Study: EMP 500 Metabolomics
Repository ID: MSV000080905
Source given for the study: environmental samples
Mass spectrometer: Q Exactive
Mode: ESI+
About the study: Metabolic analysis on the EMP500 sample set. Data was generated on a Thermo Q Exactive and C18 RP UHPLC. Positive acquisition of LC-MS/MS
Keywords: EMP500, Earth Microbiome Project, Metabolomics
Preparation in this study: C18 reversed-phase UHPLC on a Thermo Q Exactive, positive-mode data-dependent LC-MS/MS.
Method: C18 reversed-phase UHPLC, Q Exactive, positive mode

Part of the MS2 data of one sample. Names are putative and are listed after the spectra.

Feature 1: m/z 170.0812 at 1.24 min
55.0548 5% C4H7+ | 56.9653 10% | 69.0702 11% C5H9+ | 70.0655 13% C4H8N+ | 72.0447 6% C3H6NO+
79.0545 6% C6H7+ | 81.0699 9% C6H9+ | 82.0653 9% C5H8N+ | 83.0491 12% C5H7O+ | 84.0809 6% C5H10N+
88.9527 10% | 89.0710 7% | 96.0444 35% C5H6NO+ | 96.0806 8% C6H10N+ | 100.0758 6% C5H10NO+
109.0649 6% C7H9O+ | 110.0597 9% C6H8NO+ | 111.0440 6% C6H7O2+ | 124.0757 100% C7H10NO+ | 125.0598 18% C7H9O2+
128.0341 9% C5H6NO3+ | 128.0706 36% C6H10NO2+ | 128.9507 8% | 142.0867 5% C7H12NO2+ | 146.9617 7%
152.0705 32% C8H10NO2+ | 152.1075 11% | 170.0813 29% C8H12NO3+ (precursor)
Feature 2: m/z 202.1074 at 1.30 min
60.0449 12% C2H6NO+ | 69.0703 19% C5H9+ | 70.0655 100% C4H8N+ | 84.0809 4% | 86.0965 4% C5H12N+
88.0394 7% C3H6NO2+ | 100.0758 4% | 106.0499 28% C3H8NO3+ | 130.0864 34% C6H12NO2+ | 142.0864 69% C7H12NO2+
143.0901 3% | 143.1180 3% | 156.0477 5% | 156.1022 6% C8H14NO2+ | 170.0813 7% C8H12NO3+
184.0977 3% | 202.1073 19% C9H16NO4+ (precursor)
Feature 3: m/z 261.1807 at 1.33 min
67.0546 6% C5H7+ | 69.0702 10% C5H9+ | 70.0654 7% C4H8N+ | 72.0811 15% C4H10N+ | 84.0445 25% C4H6NO+
84.0809 15% C5H10N+ | 85.0649 52% C5H9O+ | 86.0965 100% C5H12N+ | 97.0647 5% C6H9O+ | 102.0550 7% C4H8NO2+
102.0914 45% C5H12NO+ | 116.0706 8% C5H10NO2+ | 118.0865 5% C5H12NO2+ | 120.0808 18% C8H10N+ | 129.1022 6% C6H13N2O+
130.0499 68% C5H8NO3+ | 130.0863 45% C6H12NO2+ | 132.1019 41% C6H14NO2+ | 144.1019 10% C7H14NO2+ | 147.0764 5% C5H11N2O3+
148.0603 10% C5H10NO4+ | 148.0968 64% C6H14NO3+ | 181.1335 7% C10H17N2O+ | 198.1490 22% C11H20NO2+ | 226.1070 5%
227.1390 7% C11H19N2O3+ | 244.1541 39% C12H22NO4+ | 261.1807 97% C12H25N2O4+ (precursor)
Feature 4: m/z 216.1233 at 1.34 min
55.0547 10% C4H7+ | 70.0654 47% C4H8N+ | 72.0810 4% | 83.0492 39% C5H7O+ | 84.0809 5%
86.0965 4% | 113.0710 3% | 114.0550 84% C5H8NO2+ | 116.0706 79% C5H10NO2+ | 142.0499 4%
152.1070 28% C9H14NO+ | 180.1021 4% | 198.1124 100% C10H16NO3+ | 199.1160 4% | 216.1243 10% C10H18NO4+ (precursor)
Feature 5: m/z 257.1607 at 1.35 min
53.0391 2% | 60.0561 17% | 70.0653 6% C4H8N+ | 72.0810 27% C4H10N+ | 81.0336 35% C5H5O+
84.0808 2% | 86.0964 5% C5H12N+ | 89.0597 2% | 98.0601 8% C5H8NO+ | 110.0712 2%
116.0706 5% C5H10NO2+ | 120.0808 3% C8H10N+ | 129.1023 3% C6H13N2O+ | 133.0859 2% | 140.0818 12% C6H10N3O+
151.1228 2% | 152.1070 49% C9H14NO+ | 153.1109 2% | 158.0925 41% C6H12N3O2+ | 180.1019 7% C10H14NO2+
194.1290 6% C10H16N3O+ | 195.1124 2% | 197.1282 4% C10H17N2O2+ | 198.1124 57% C10H16NO3+ | 199.1158 2%
239.1493 2% C11H19N4O2+ | 240.1334 3% C11H18N3O3+ | 257.1607 100% C11H21N4O3+ (precursor)
Feature 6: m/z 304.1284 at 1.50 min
70.0655 25% C4H8N+ | 72.0447 14% C3H6NO+ | 72.0810 13% C4H10N+ | 83.0607 4% | 84.0445 7% C4H6NO+
84.0809 9% C5H10N+ | 86.0965 24% C5H12N+ | 88.0394 4% | 103.0325 6% | 110.0714 4% C5H8N3+
111.0554 100% C5H7N2O+ | 116.0706 31% C5H10NO2+ | 120.0808 21% C8H10N+ | 129.1025 5% C6H13N2O+ | 130.0500 3%
132.1023 3% | 136.0759 4% | 139.0503 42% C6H7N2O2+ | 144.1019 3% | 157.0609 16% C6H9N2O3+
160.0967 10% C7H14NO3+ | 174.0698 13% | 188.1283 4% | 258.1236 7% C14H16N3O2+ | 285.1802 12%
286.1189 3% | 286.1849 6% | 304.1288 25% C15H18N3O4+ (precursor)
Feature 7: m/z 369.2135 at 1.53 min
70.0654 4% C4H8N+ | 72.0811 18% C4H10N+ | 86.0965 6% C5H12N+ | 110.0714 37% C5H8N3+ | 156.0770 100% C6H10N3O2+
168.1385 7% C10H18NO+ | 186.1489 9% C10H20NO2+ | 369.2143 9% C17H29N4O5+ (precursor)
Feature 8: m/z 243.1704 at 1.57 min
67.0545 4% | 69.0702 6% C5H9+ | 70.0654 56% C4H8N+ | 84.0809 8% C5H10N+ | 86.0965 100% C5H12N+
95.0491 5% C6H7O+ | 97.0649 5% C6H9O+ | 102.0914 6% C5H12NO+ | 112.0757 16% C6H10NO+ | 128.1070 5% C7H14NO+
129.0659 5% C5H9N2O2+ | 130.0499 5% C5H8NO3+ | 130.0863 22% C6H12NO2+ | 132.1019 13% C6H14NO2+ | 168.1384 4%
180.1384 4% | 197.1649 10% C11H21N2O+ | 214.1443 5% C11H20NO3+ | 226.1438 6% C12H20NO3+ | 243.1699 36% C12H23N2O3+ (precursor)

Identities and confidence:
1 (170.0812): C8H12NO3+; most likely C8H11NO3 as [M+H]+. No structure assigned.
2 (202.1074): Composition C9H16NO4+; not identified further. Likely class: Carboxylic acids and derivatives.
3 (261.1807): C12H25N2O4+; most likely C12H24N2O4 as [M+H]+. No structure assigned. Likely class: Carboxylic acids and derivatives.
4 (216.1233): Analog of 3-hydroxynonanoyl proline (CCCCCCC(O)CC(=O)N1CCCC1C(=O)O); mass difference -56.0626, -C4H8. Formula C10H17NO4, [M+H]+. Likely change: C4H8 fewer (shorter chain). The formula is firmer than the structure.
5 (257.1607): C11H21N4O3+; most likely C11H20N4O3 as [M+H]+. No structure assigned. Likely class: Carboxylic acids and derivatives.
6 (304.1284): C15H18N3O4+; most likely C15H17N3O4 as [M+H]+. No structure assigned. Likely class: Carboxylic acids and derivatives.
Structure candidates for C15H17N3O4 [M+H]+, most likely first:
- 0.15 O=C(NC(Cc1ccccc1)C(=O)O)C(O)Cc1cnc[nH]1 (in silico)
- 0.85 not listed
7 (369.2135): C17H29N4O5+; most likely C17H28N4O5 as [M+H]+. No structure assigned. Likely class: Carboxylic acids and derivatives.
8 (243.1704): C12H23N2O3+; most likely C12H22N2O3 as [M+H]+. No structure assigned. Likely class: Carboxylic acids and derivatives.
